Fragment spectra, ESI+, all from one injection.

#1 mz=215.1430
81.070[40](C6H9+ (loss of C9H10O)) 117.070[59](C9H9+ (loss of C6H10O)) 129.070[93](C10H9+ (loss of C5H10O)) 131.086[1000](C10H11+ (loss of C5H8O)) 132.089[49] 141.070[45](C11H9+ (loss of C4H10O)) 155.085[61](C12H11+ (loss of C3H8O)) 169.101[78](C13H13+ (loss of C2H6O)) 171.117[95](C13H15+ (loss of C2H4O)) 183.086[41] 197.132[253](C15H17+ (loss of H2O)) 215.143[378](C15H19O+ (precursor))
Annotation?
The ion is C15H19O+. tR 216 s.

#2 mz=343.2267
67.054[123](C5H7+) 79.054[138](C6H7+) 81.070[210](C6H9+) 89.060[86] 93.070[213](C7H9+) 95.049[272](C6H7O+) 95.086[146](C7H11+) 97.065[106](C6H9O+) 105.070[191](C8H9+) 107.086[263](C8H11+) 109.101[299](C8H13+) 117.070[107](C9H9+) 119.086[177](C9H11+) 121.101[102](C9H13+) 123.080[357](C8H11O+) 131.085[97](C10H11+) 133.101[156](C10H13+) 135.080[243](C9H11O+) 137.096[105](C9H13O+) 143.086[87](C11H11+) 145.101[318](C11H13+ (loss of C11H18O3)) 147.080[85](C10H11O+ (loss of C12H20O2)) 147.117[94](C11H15+ (loss of C11H16O3)) 151.075[1000](C9H11O2+ (loss of C13H20O)) 159.117[96](C12H15+ (loss of C10H16O3)) 161.096[109](C11H13O+ (loss of C11H18O2)) 163.112[133](C11H15O+ (loss of C11H16O2)) 165.091[149](C10H13O2+ (loss of C12H18O)) 173.097[119](C12H13O+ (loss of C10H18O2)) 179.107[122](C11H15O2+ (loss of C11H16O)) 189.127[405](C13H17O+ (loss of C9H14O2)) 207.138[687](C13H19O2+ (loss of C9H12O)) 221.154[129](C14H21O2+ (loss of C8H10O)) 267.158[154] 325.216[139](C22H29O2+ (loss of H2O)) 343.227[364](C22H31O3+ (precursor))
Which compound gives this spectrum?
The ion is C22H31O3+. tR 217 s.

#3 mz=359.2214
67.055[70](C5H7+) 81.070[60](C6H9+) 95.049[80](C6H7O+) 105.070[65](C8H9+) 109.101[1000](C8H13+) 125.096[45](C8H13O+) 133.101[157](C10H13+) 143.086[85](C11H11+) 145.101[55](C11H13+) 161.096[278](C11H13O+ (loss of C11H18O3)) 189.091[101](C12H13O2+ (loss of C10H18O2)) 193.122[58](C12H17O2+ (loss of C10H14O2)) 291.194[52](C18H27O3+ (loss of C4H4O)) 341.211[70](C22H29O3+ (loss of H2O))
What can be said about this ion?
The ion is C22H31O4+. tR 218 s.

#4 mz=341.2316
55.055[209](C4H7+) 67.055[297](C5H7+) 69.070[206](C5H9+) 79.054[241](C6H7+) 81.034[242](C5H5O+) 81.070[557](C6H9+) 83.086[322](C6H11+) 91.054[184](C7H7+) 93.070[353](C7H9+) 95.049[327](C6H7O+) 95.086[438](C7H11+) 97.101[584](C7H13+) 105.070[328](C8H9+) 107.086[373](C8H11+) 109.101[313](C8H13+) 119.086[289](C9H11+) 121.101[207](C9H13+) 123.080[1000](C8H11O+) 125.096[804](C8H13O+) 131.086[187](C10H11+) 133.101[342](C10H13+) 135.080[229](C9H11O+) 137.096[191](C9H13O+) 145.101[199](C11H13+ (loss of C8H20O5)) 147.081[181](C10H11O+ (loss of C9H22O4)) 161.096[285](C11H13O+ (loss of C8H20O4)) 163.112[274](C11H15O+ (loss of C8H18O4)) 165.091[213](C10H13O2+ (loss of C9H20O3)) 175.111[181](C12H15O+ (loss of C7H18O4)) 193.122[541](C12H17O2+ (loss of C7H16O3)) 203.128[336](C10H19O4+ (loss of C9H14O)) 211.132[168](C12H19O3+ (loss of C7H14O2)) 273.185[554](C18H25O2+ (loss of CH8O3)) 291.195[779](C18H27O3+ (loss of CH6O2)) 305.211[203](C19H29O3+ (loss of 2 H2O)) 323.223[184](C19H31O4+ (loss of H2O))
What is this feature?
C19H33O5+; most likely C19H32O5 as [M+H]+. No structure assigned. tR 218 s.

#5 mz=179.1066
67.055[59](C5H7+ (loss of C6H8O2)) 71.049[59](C4H7O+ (loss of C7H8O)) 73.029[46](C3H5O2+ (loss of C8H10)) 79.054[230](C6H7+ (loss of C5H8O2)) 91.054[488](C7H7+ (loss of C4H8O2)) 93.070[52](C7H9+ (loss of C4H6O2)) 105.070[204](C8H9+ (loss of C3H6O2)) 117.070[174](C9H9+ (loss of C2H6O2)) 119.086[1000](C9H11+ (loss of C2H4O2)) 120.089[44] 133.101[197](C10H13+ (loss of CH2O2)) 143.086[96](C11H11+ (loss of 2 H2O)) 161.096[156](C11H13O+ (loss of H2O)) 179.107[111](C11H15O2+ (precursor))
Annotation?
The ion is C11H15O2+. tR 218 s.

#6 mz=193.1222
58.066[189] 67.055[198](C5H7+ (loss of C7H10O2)) 69.070[119](C5H9+ (loss of C7H8O2)) 71.049[45](C4H7O+ (loss of C8H10O)) 73.029[174](C3H5O2+ (loss of C9H12)) 79.054[264](C6H7+ (loss of C6H10O2)) 81.034[69](C5H5O+ (loss of C7H12O)) 81.070[150](C6H9+ (loss of C6H8O2)) 83.049[75](C5H7O+ (loss of C7H10O)) 91.054[523](C7H7+ (loss of C5H10O2)) 93.070[299](C7H9+ (loss of C5H8O2)) 95.049[184](C6H7O+ (loss of C6H10O)) 97.065[73](C6H9O+ (loss of C6H8O)) 105.070[210](C8H9+ (loss of C4H8O2)) 107.049[93](C7H7O+ (loss of C5H10O)) 109.065[52](C7H9O+ (loss of C5H8O)) 111.080[46](C7H11O+ (loss of C5H6O)) 119.085[231](C9H11+ (loss of C3H6O2)) 121.101[1000](C9H13+ (loss of C3H4O2)) 122.104[49] 129.070[164](C10H9+ (loss of C2H8O2)) 131.086[209](C10H11+ (loss of C2H6O2)) 133.065[50](C9H9O+ (loss of C3H8O)) 133.101[656](C10H13+ (loss of C2H4O2)) 134.104[43] 135.044[653](C8H7O2+ (loss of C4H10)) 147.081[126](C10H11O+ (loss of C2H6O)) 147.117[399](C11H15+ (loss of CH2O2)) 149.096[127](C10H13O+ (loss of C2H4O)) 157.101[292](C12H13+ (loss of 2 H2O)) 175.112[490](C12H15O+ (loss of H2O)) 193.122[539](C12H17O2+ (precursor))
Which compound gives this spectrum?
The ion is C12H17O2+. Possibly an in-source product of scan 4. tR 218 s.

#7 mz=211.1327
55.055[62](C4H7+ (loss of C8H12O3)) 56.965[98] 67.055[195](C5H7+ (loss of C7H12O3)) 69.070[193](C5H9+ (loss of C7H10O3)) 73.029[99](C3H5O2+ (loss of C9H14O)) 79.054[287](C6H7+ (loss of C6H12O3)) 81.034[196](C5H5O+ (loss of C7H14O2)) 81.070[210](C6H9+ (loss of C6H10O3)) 83.049[175](C5H7O+ (loss of C7H12O2)) 83.086[88](C6H11+ (loss of C6H8O3)) 91.054[608](C7H7+ (loss of C5H12O3)) 93.070[244](C7H9+ (loss of C5H10O3)) 95.049[425](C6H7O+ (loss of C6H12O2)) 97.065[75](C6H9O+ (loss of C6H10O2)) 105.070[237](C8H9+ (loss of C4H10O3)) 107.049[96](C7H7O+ (loss of C5H12O2)) 111.080[133](C7H11O+ (loss of C5H8O2)) 119.086[272](C9H11+ (loss of C3H8O3)) 121.101[1000](C9H13+ (loss of C3H6O3)) 122.105[57] 123.081[67](C8H11O+ (loss of C4H8O2)) 129.070[181](C10H9+ (loss of C2H10O3)) 131.086[208](C10H11+ (loss of C2H8O3)) 133.101[378](C10H13+ (loss of C2H6O3)) 141.070[57](C11H9+ (loss of CH10O3)) 147.081[64](C10H11O+ (loss of C2H8O2)) 147.117[450](C11H15+ (loss of CH2O2 + H2O)) 149.096[132](C10H13O+ (loss of C2H6O2)) 157.101[394](C12H13+ (loss of 3 H2O)) 168.077[74] 169.102[103] 175.112[290](C12H15O+ (loss of 2 H2O)) 193.122[193](C12H17O2+ (loss of H2O)) 211.133[47](C12H19O3+ (precursor))
Annotation?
The ion is C12H19O3+. May be an in-source fragment of scan 4. tR 218 s.

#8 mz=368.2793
67.055[311](C5H7+) 69.070[204](C5H9+) 79.054[206](C6H7+) 81.070[428](C6H9+) 85.065[139](C5H9O+) 91.054[522](C7H7+) 93.070[339](C7H9+) 95.085[260](C7H11+) 105.070[403](C8H9+) 107.086[150](C8H11+) 109.101[245](C8H13+) 117.070[583](C9H9+) 119.086[1000](C9H11+) 121.101[174](C9H13+) 123.081[133](C8H11O+) 129.070[396](C10H9+) 131.086[566](C10H11+) 133.101[237](C10H13+) 135.081[149](C9H11O+) 137.096[378](C9H13O+) 141.070[287](C11H9+) 143.086[188](C11H11+) 145.101[400](C11H13+) 147.080[781](C10H11O+) 155.086[211](C12H11+) 157.101[202](C12H13+) 159.117[256](C12H15+) 165.091[593](C10H13O2+) 169.101[241](C13H13+ (loss of C8H25NO4)) 171.117[283](C13H15+ (loss of C8H23NO4)) 173.133[152](C13H17+ (loss of C8H21NO4)) 179.106[246](C11H15O2+ (loss of C10H23NO2)) 197.132[482](C15H17+ (loss of C6H21NO4)) 215.143[202] 237.165[161] 287.201[194](C19H27O2+ (loss of C2H11NO2))
What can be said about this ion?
The ion is C21H38NO4+. tR 220 s.

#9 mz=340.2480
57.034[130](C3H5O+) 67.055[283](C5H7+) 69.070[118](C5H9+) 79.054[153](C6H7+) 81.070[285](C6H9+) 91.054[558](C7H7+) 93.070[181](C7H9+) 95.086[188](C7H11+) 105.070[325](C8H9+) 107.086[138](C8H11+) 109.101[173](C8H13+) 111.081[101](C7H11O+) 117.070[486](C9H9+) 119.086[1000](C9H11+) 127.075[155](C7H11O2+) 129.070[341](C10H9+) 131.086[592](C10H11+) 133.101[117](C10H13+) 135.080[127](C9H11O+) 137.096[341](C9H13O+) 141.070[275](C11H9+ (loss of C8H25NO4)) 143.086[119](C11H11+ (loss of C8H23NO4)) 145.101[293](C11H13+ (loss of C8H21NO4)) 147.080[685](C10H11O+ (loss of C9H23NO3)) 155.086[186](C12H11+ (loss of C7H23NO4)) 157.101[105](C12H13+ (loss of C7H21NO4)) 159.117[229](C12H15+ (loss of C7H19NO4)) 165.091[530](C10H13O2+ (loss of C9H21NO2)) 169.101[234](C13H13+ (loss of C6H21NO4)) 171.117[254](C13H15+ (loss of C6H19NO4)) 173.132[217](C13H17+ (loss of C6H17NO4)) 179.107[223](C11H15O2+ (loss of C8H19NO2)) 187.148[153] 197.132[567] 215.143[201] 237.164[111](C18H21+ (loss of CH13NO4))
What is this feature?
C19H34NO4+; most likely C19H30O4 as [M+NH4]+. No structure assigned. tR 220 s.

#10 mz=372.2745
67.055[291](C5H7+) 69.070[430](C5H9+) 71.049[566](C4H7O+) 79.054[264](C6H7+) 81.070[619](C6H9+) 89.060[262] 91.054[826](C7H7+) 93.070[535](C7H9+) 95.086[314](C7H11+) 97.065[306](C6H9O+) 105.070[319](C8H9+) 107.049[255](C7H7O+) 107.086[292](C8H11+) 109.065[207](C7H9O+) 117.070[330](C9H9+) 119.086[449](C9H11+) 121.101[246](C9H13+) 129.070[285](C10H9+) 131.086[909](C10H11+) 133.101[616](C10H13+) 135.080[282](C9H11O+) 145.101[439](C11H13+) 147.117[413](C11H15+) 149.096[231](C10H13O+) 157.101[947](C12H13+) 159.117[307](C12H15+) 169.101[240](C13H13+) 171.117[532](C13H15+) 173.132[318](C13H17+ (loss of C7H21NO5)) 175.112[1000](C12H15O+ (loss of C8H23NO4)) 183.117[236](C14H15+ (loss of C6H23NO5)) 193.123[254](C12H17O2+ (loss of C8H21NO3)) 197.132[318](C15H17+ (loss of C5H21NO5)) 215.143[255] 247.169[248] 255.175[231](C18H23O+ (loss of C2H15NO4))
What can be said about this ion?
C20H38NO5+; most likely C20H34O5 as [M+NH4]+. No structure assigned. tR 221 s.

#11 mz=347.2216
67.055[225](C5H7+) 71.049[344](C4H7O+) 79.054[341](C6H7+) 81.070[595](C6H9+) 85.028[198](C4H5O2+) 91.054[383](C7H7+) 93.070[393](C7H9+) 95.049[204](C6H7O+) 95.085[241](C7H11+) 105.070[436](C8H9+) 107.086[263](C8H11+) 109.065[385](C7H9O+) 117.070[505](C9H9+) 119.086[283](C9H11+) 121.101[238](C9H13+) 123.080[339](C8H11O+) 129.070[269](C10H9+) 131.086[634](C10H11+) 133.101[234](C10H13+) 135.080[246](C9H11O+) 137.096[1000](C9H13O+) 143.086[183](C11H11+) 145.101[190](C11H13+) 149.096[327](C10H13O+ (loss of C11H18O3)) 155.086[184](C12H11+ (loss of C9H20O4)) 157.101[192](C12H13+ (loss of C9H18O4)) 159.081[343](C11H11O+ (loss of C10H20O3)) 161.096[273](C11H13O+ (loss of C10H18O3)) 165.091[276](C10H13O2+ (loss of C11H18O2)) 169.101[233](C13H13+ (loss of C8H18O4)) 177.091[396](C11H13O2+ (loss of C10H18O2)) 187.112[217](C13H15O+ (loss of C8H16O3)) 213.127[180](C15H17O+ (loss of C6H14O3)) 297.185[288](C20H25O2+ (loss of CH6O2)) 315.195[222](C20H27O3+ (loss of CH4O)) 347.220[348](C21H31O4+ (precursor))
Annotation?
The ion is C21H31O4+. tR 222 s.

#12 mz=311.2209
55.055[208](C4H7+) 67.055[344](C5H7+) 69.070[262](C5H9+) 79.054[209](C6H7+) 81.070[775](C6H9+) 83.049[167](C5H7O+) 83.086[182](C6H11+) 85.028[275](C4H5O2+) 91.054[294](C7H7+) 93.070[371](C7H9+) 95.049[475](C6H7O+) 95.085[451](C7H11+) 97.065[184](C6H9O+) 105.070[354](C8H9+) 107.086[385](C8H11+) 109.065[259](C7H9O+) 109.101[605](C8H13+) 111.044[238](C6H7O2+) 111.081[177](C7H11O+) 119.086[310](C9H11+ (loss of C9H20O4)) 121.101[208](C9H13+ (loss of C9H18O4)) 123.080[203](C8H11O+ (loss of C10H20O3)) 131.085[153](C10H11+ (loss of C8H20O4)) 133.101[844](C10H13+ (loss of C8H18O4)) 135.117[171](C10H15+ (loss of C8H16O4)) 145.101[200](C11H13+ (loss of C7H18O4)) 147.117[193](C11H15+ (loss of C7H16O4)) 149.096[263](C10H13O+ (loss of C8H18O3)) 151.112[454](C10H15O+ (loss of C8H16O3)) 159.117[216](C12H15+ (loss of C6H16O4)) 163.112[336](C11H15O+ (loss of C7H16O3)) 177.127[163](C12H17O+ (loss of C6H14O3)) 195.138[173](C12H19O2+ (loss of C6H12O2)) 223.133[455](C13H19O3+ (loss of C5H12O)) 275.200[728](C18H27O2+ (loss of 2 H2O)) 293.211[1000](C18H29O3+ (loss of H2O))
Best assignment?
The ion is C18H31O4+. Class: Fatty Acyls. tR 222 s.

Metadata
Source given for the study: environmental samples
Mass spectrometer: Q Exactive
Preparation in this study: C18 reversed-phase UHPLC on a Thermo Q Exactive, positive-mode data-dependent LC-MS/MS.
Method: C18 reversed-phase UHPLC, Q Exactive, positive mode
Project: EMP 500 Metabolomics
